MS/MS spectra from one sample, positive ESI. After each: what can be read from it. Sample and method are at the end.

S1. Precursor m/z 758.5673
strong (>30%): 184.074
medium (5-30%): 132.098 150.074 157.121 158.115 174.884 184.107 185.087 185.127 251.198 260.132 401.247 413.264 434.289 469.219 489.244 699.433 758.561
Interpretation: Fragments: 413.264 C19H42O7P+, 184.074 C5H15NO4P+. Level 3: PC 34:2 | C42H80NO8P | [M+H]+. RT = 7.7 min

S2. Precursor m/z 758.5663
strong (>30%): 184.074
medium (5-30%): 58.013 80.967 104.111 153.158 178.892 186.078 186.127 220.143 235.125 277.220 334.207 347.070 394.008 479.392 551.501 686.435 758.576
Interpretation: Lipid: PC 34:2 (C42H80NO8P, [M+H]+). Only the total of carbons and double bonds is known. RT = 10.1 min

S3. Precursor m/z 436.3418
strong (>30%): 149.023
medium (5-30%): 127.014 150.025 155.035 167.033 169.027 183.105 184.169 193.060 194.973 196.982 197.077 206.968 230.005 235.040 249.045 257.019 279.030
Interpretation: Main product ions: 184.169 C11H22NO+, 167.033 C8H7O4+, 149.023 C8H5O3+. The ion is C26H46NO4+. Class: Benzene and substituted derivatives. Confidence 0.93. RT = 9.9 min.
Structure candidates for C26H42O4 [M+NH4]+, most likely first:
Diisononyl phthalate, CC(C)CCCCCCOC(=O)c1ccccc1C(=O)OCCCCCCC(C)C (0.25)
Dinonyl phthalate, CCCCCCCCCOC(=O)c1ccccc1C(=O)OCCCCCCCCC (0.06)
bis(2-ethylheptyl) benzene-1,2-dicarboxylate, CCCCCC(CC)COC(=O)c1ccccc1C(=O)OCC(CC)CCCCC (0.05)
Octyl decyl phthalate, CCCCCCCCCCOC(=O)c1ccccc1C(=O)OCCCCCCCC (0.05)
2-(16-methylheptadecan-7-yloxycarbonyl)benzoic acid, CCCCCCC(CCCCCCCCC(C)C)OC(=O)c1ccccc1C(=O)O (0.04)
not listed (0.55)

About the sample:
Sample origin: Mus musculus
Acquired on: maXis
Study design: Metabolomes of organs from germ-free and specific pathogen free female mice were profiled to see how the microbiota shapes the chemistry of many body sites. Tissues were extracted with ethanol-water or methanol-water, with blanks and pooled mixes included.
This injection: health: healthy; extract: ethanol-water (9:1); genotype: germ free; method: extraction ethanol-water (9:1); C18 positive ESI; sex: female
Dataset: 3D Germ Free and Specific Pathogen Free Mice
